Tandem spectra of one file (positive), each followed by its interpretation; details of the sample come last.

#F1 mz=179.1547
- 70.0653: 37 (C4H8N+ (C7H11N lost))
- 96.0806: 32 (C6H10N+ (C5H9N lost))
- 120.0811: 63 (C8H10N+ (C3H9N lost))
- 134.0966: 48 (C9H12N+ (C2H7N lost))
- 136.1123: 69 (C9H14N+ (C2H5N lost))
- 151.1232: 77 (C9H15N2+ (C2H4 lost))
- 161.0706: 34
- 162.0914: 66
- 162.1279: 365 (C11H16N+ (NH3 lost))
- 179.1546: 999 (C11H19N2+ precursor)
ID: C11H19N2+; most likely C11H18N2 as [M+H]+. No structure assigned. (p = 0.82). tR 151 s.

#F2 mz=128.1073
- 57.0339: 89 (C3H5O+ (C4H9N lost))
- 57.0703: 175 (C4H9+ (C3H5NO lost))
- 58.0292: 560 (C2H4NO+ (C5H10 lost))
- 71.0859: 112 (C5H11+ (C2H3NO lost))
- 72.0811: 123 (C4H10N+ (C3H4O lost))
- 73.0844: 115
- 81.0701: 677 (C6H9+ (CH5NO lost))
- 88.0759: 999 (C4H10NO+ (C3H4 lost))
- 88.9526: 145
- 114.0917: 137 (C6H12NO+ (CH2 lost))
ID: The ion is C7H14NO+. (p = 0.96). tR 153 s.

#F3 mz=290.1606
- 70.0656: 86
- 101.0599: 232 (C5H9O2+ (C8H15NO4 lost))
- 109.0650: 140 (C7H9O+ (C6H15NO5 lost))
- 111.0444: 80 (C6H7O2+ (C7H17NO4 lost))
- 127.0758: 331 (C7H11O2+ (C6H13NO4 lost))
- 139.1124: 169 (C9H15O+ (C4H9NO5 lost))
- 157.1228: 84 (C9H17O2+ (C4H7NO4 lost))
- 167.1069: 203 (C10H15O2+ (C3H9NO4 lost))
- 169.0862: 999 (C9H13O3+ (C4H11NO3 lost))
- 227.1294: 196
ID: C13H24NO6+; most likely C13H20O6 as [M+NH4]+. No structure assigned. (p = 0.91). tR 154 s.
Chance of each structure for C13H20O6 [M+NH4]+: 6,8-dioxotridecanedioic acid, O=C(O)CCCCC(=O)CC(=O)CCCCC(=O)O 0.05; CCC1CC(=O)OC(C)CC(=O)OC(C)CC(=O)O1 0.03; CC(C)(CC(=O)CC(=O)CC(C)(C)C(=O)O)C(=O)O (in silico) 0.03; other 0.89

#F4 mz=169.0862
- 79.0545: 59 (C6H7+ (C3H6O3 lost))
- 81.0701: 366 (C6H9+ (C3H4O3 lost))
- 99.0806: 45 (C6H11O+ (C3H2O2 lost))
- 109.0651: 999 (C7H9O+ (C2H4O2 lost))
- 111.0443: 310 (C6H7O2+ (C3H6O lost))
- 123.0806: 357 (C8H11O+ (CH2O2 lost))
- 127.0756: 147 (C7H11O2+ (C2H2O lost))
- 150.0915: 71
- 151.0758: 74 (C9H11O2+ (H2O lost))
- 169.0872: 170 (C9H13O3+ precursor)
ID: The ion is C9H13O3+. (p = 1.00). tR 155 s.

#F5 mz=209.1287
- 70.0655: 403 (C4H8N+ (C7H9NO2 lost))
- 94.0289: 172 (C5H4NO+ (C6H13NO lost))
- 110.0715: 43
- 111.0920: 45 (C6H11N2+ (C5H6O2 lost))
- 116.0709: 999 (C5H10NO2+ (C6H7N lost))
- 120.0810: 49 (C8H10N+ (C3H7NO2 lost))
- 163.0866: 43 (C9H11N2O+ (C2H6O lost))
- 181.1334: 71 (C10H17N2O+ (CO lost))
- 192.1020: 85 (C11H14NO2+ (NH3 lost))
- 209.1288: 206 (C11H17N2O2+ precursor)
ID: The ion is C11H17N2O2+. (p = 0.98). tR 155 s.

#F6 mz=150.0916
- 91.0543: 128 (C7H7+ (C2H5NO lost))
- 105.0701: 999 (C8H9+ (CH3NO lost))
- 133.0650: 56 (C9H9O+ (NH3 lost))
- 150.0918: 199 (C9H12NO+ precursor)
ID: The ion is C9H12NO+. Class: Benzene and substituted derivatives. (p = 1.00). tR 156 s.

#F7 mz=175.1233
- 80.0498: 527 (C5H6N+ (C6H9N lost))
- 101.0951: 428
- 121.0764: 337 (C7H9N2+ (C4H6 lost))
- 132.0809: 314 (C9H10N+ (C2H5N lost))
- 135.0918: 309 (C8H11N2+ (C3H4 lost))
- 149.0708: 831
- 149.1077: 999 (C9H13N2+ (C2H2 lost))
- 150.0913: 382
- 160.0762: 449
- 160.1130: 455
ID: The ion is C11H15N2+. (p = 0.91). tR 156 s.

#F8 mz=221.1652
- 70.0655: 123 (C4H8N+ (C9H13NO lost))
- 105.0701: 165 (C8H9+ (C5H12N2O lost))
- 148.0758: 95 (C9H10NO+ (C4H11N lost))
- 162.0914: 151 (C10H12NO+ (C3H9N lost))
- 179.1181: 99 (C10H15N2O+ (C3H6 lost))
- 192.1391: 132 (C12H18NO+ (CH3N lost))
- 203.1184: 126
- 204.1021: 171
- 204.1387: 822 (C13H18NO+ (NH3 lost))
- 221.1648: 999 (C13H21N2O+ precursor)
ID: C13H21N2O+; most likely C13H20N2O as [M+H]+. No structure assigned. (p = 0.87). tR 157 s.

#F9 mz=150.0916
- 82.0140: 45
- 91.0544: 144 (C7H7+ (C2H5NO lost))
- 100.0244: 51
- 105.0701: 999 (C8H9+ (CH3NO lost))
- 106.0735: 136
- 108.0444: 95 (C6H6NO+ (C3H6 lost))
- 110.0090: 79
- 123.0920: 48
- 128.0196: 159
- 150.0917: 309 (C9H12NO+ precursor)
ID: The ion is C9H12NO+. Class: Benzene and substituted derivatives. (p = 1.00). tR 157 s.

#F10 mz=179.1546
- 70.0655: 41 (C4H8N+ (C7H11N lost))
- 81.0337: 26
- 120.0811: 29 (C8H10N+ (C3H9N lost))
- 134.0967: 65 (C9H12N+ (C2H7N lost))
- 136.1123: 55 (C9H14N+ (C2H5N lost))
- 151.1233: 62 (C9H15N2+ (C2H4 lost))
- 152.1071: 19
- 162.0912: 37
- 162.1280: 349 (C11H16N+ (NH3 lost))
- 179.1546: 999 (C11H19N2+ precursor)
ID: C11H19N2+; most likely C11H18N2 as [M+H]+. No structure assigned. (p = 0.84). tR 157 s.

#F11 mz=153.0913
- 83.0607: 316
- 93.0700: 831 (C7H9+ (C2H4O2 lost))
- 96.0810: 464
- 108.0809: 119
- 111.0556: 354
- 111.0808: 999 (C7H11O+ (C2H2O lost))
- 122.0603: 103
- 124.0759: 103
- 130.0170: 153
- 135.0804: 115 (C9H11O+ (H2O lost))
ID: The ion is C9H13O2+. (p = 0.99). tR 157 s.

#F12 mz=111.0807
- 55.0548: 99 (C4H7+ (C3H4O lost))
- 69.0450: 34
- 83.0605: 47
- 83.0856: 68 (C6H11+ (CO lost))
- 86.9926: 42
- 91.0542: 51
- 93.0700: 174 (C7H9+ (H2O lost))
- 100.0242: 40
- 105.0032: 42
- 111.0806: 999 (C7H11O+ precursor)
ID: The ion is C7H11O+. (p = 1.00). tR 157 s.

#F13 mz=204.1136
- 109.0650: 255 (C7H9O+ (C4H5N3 lost))
- 123.0809: 61 (C8H11O+ (C3H3N3 lost))
- 127.0758: 62
- 131.0495: 149 (C9H7O+ (C2H7N3 lost))
- 137.1077: 64 (C8H13N2+ (C3HNO lost))
- 141.0915: 75
- 169.0862: 195
- 186.0916: 119
- 187.0874: 58 (C11H11N2O+ (NH3 lost))
- 204.1139: 999 (C11H14N3O+ precursor)
ID: The ion is C11H14N3O+. (p = 0.91). tR 158 s.

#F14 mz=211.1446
- 70.0655: 512 (C4H8N+ (C7H11NO2 lost))
- 105.0337: 68 (C7H5O+ (C4H14N2O lost))
- 112.0759: 999 (C6H10NO+ (C5H9NO lost))
- 127.0867: 65 (C6H11N2O+ (C5H8O lost))
- 140.0710: 290 (C7H10NO2+ (C4H9N lost))
- 149.0598: 122
- 151.1120: 62 (C10H15O+ (CH4N2O lost))
- 194.1181: 51 (C11H16NO2+ (NH3 lost))
- 211.1449: 47 (C11H19N2O2+ precursor)
ID: The ion is C11H19N2O2+. (p = 1.00). tR 158 s.

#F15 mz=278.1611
- 57.0340: 91 (C3H5O+)
- 69.0703: 130 (C5H9+)
- 70.0654: 86
- 97.0650: 908 (C6H9O+ (C6H15NO5 lost))
- 101.0599: 148 (C5H9O2+ (C7H15NO4 lost))
- 109.0649: 105 (C7H9O+ (C5H15NO5 lost))
- 115.0756: 999 (C6H11O2+ (C6H13NO4 lost))
- 123.0809: 77 (C8H11O+ (C4H13NO5 lost))
- 125.0601: 305 (C7H9O2+ (C5H15NO4 lost))
- 169.0865: 75 (C9H13O3+ (C3H11NO3 lost))
ID: C12H24NO6+; most likely C12H20O6 as [M+NH4]+. No structure assigned. (p = 0.91). tR 158 s.

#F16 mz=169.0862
- 55.0549: 137 (C4H7+ (C5H6O3 lost))
- 69.0702: 159 (C5H9+ (C4H4O3 lost))
- 83.0858: 253 (C6H11+ (C3H2O3 lost))
- 93.0699: 293 (C7H9+ (C2H4O3 lost))
- 100.1121: 160
- 107.0857: 214 (C8H11+ (CH2O3 lost))
- 111.0807: 999 (C7H11O+ (C2H2O2 lost))
- 125.0964: 743 (C8H13O+ (CO2 lost))
- 152.0708: 157
- 153.0913: 223
ID: The ion is C9H13O3+. (p = 1.00). tR 159 s.

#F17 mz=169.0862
- 58.0656: 83
- 72.0810: 75
- 81.0701: 403 (C6H9+ (C3H4O3 lost))
- 109.0650: 999 (C7H9O+ (C2H4O2 lost))
- 110.0684: 55
- 111.0444: 299 (C6H7O2+ (C3H6O lost))
- 123.0807: 351 (C8H11O+ (CH2O2 lost))
- 127.0756: 139 (C7H11O2+ (C2H2O lost))
- 151.0757: 51 (C9H11O2+ (H2O lost))
- 169.0878: 194 (C9H13O3+ precursor)
ID: The ion is C9H13O3+. (p = 1.00). tR 160 s.

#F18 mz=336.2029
- 70.0654: 222
- 97.0649: 999 (C6H9O+)
- 99.0445: 220 (C5H7O2+)
- 101.0599: 614 (C5H9O2+)
- 109.0650: 166 (C7H9O+)
- 111.0442: 139 (C6H7O2+)
- 115.0756: 515 (C6H11O2+)
- 123.0806: 538 (C8H11O+)
- 125.0601: 141 (C7H9O2+)
- 169.0863: 205 (C9H13O3+ (C6H17NO4 lost))
ID: The ion is C15H30NO7+. (p = 0.98). tR 160 s.

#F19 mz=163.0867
- 91.0542: 507 (C7H7+ (C2H4N2O lost))
- 95.0603: 445 (C5H7N2+ (C4H4O lost))
- 96.0809: 460 (C6H10N+ (C3HNO lost))
- 109.0764: 347 (C6H9N2+ (C3H2O lost))
- 120.0814: 999 (C8H10N+ (HNCO lost))
- 123.0554: 772 (C6H7N2O+ (C3H4 lost))
- 123.0806: 623 (C8H11O+ (CN2 lost))
- 134.0602: 461 (C8H8NO+ (CH3N lost))
- 137.1077: 614
- 148.0760: 646
ID: The ion is C9H11N2O+. (p = 0.92). tR 162 s.

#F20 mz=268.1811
- 70.0655: 200 (C4H8N+ (C13H14N2 lost))
- 109.0763: 999 (C6H9N2+ (C11H13N lost))
- 172.1123: 411 (C12H14N+ (C5H8N2 lost))
- 173.1199: 94
- 199.1237: 42 (C13H15N2+ (C4H7N lost))
- 241.1702: 774 (C16H21N2+ (HCN lost))
- 242.1735: 64
- 268.1819: 69 (C17H22N3+ precursor)
ID: The ion is C17H22N3+. (p = 0.99). tR 162 s.

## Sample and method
Species: Homo sapiens
MS platform: Q Exactive
Preparation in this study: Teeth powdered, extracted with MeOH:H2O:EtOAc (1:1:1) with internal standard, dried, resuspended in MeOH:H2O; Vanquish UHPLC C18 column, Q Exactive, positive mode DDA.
Material: tooth crown (enamel and dentin)
Treatment: hydrogen peroxide bleaching
Method: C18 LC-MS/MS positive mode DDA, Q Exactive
Title: phase 3 300 human teeth samples
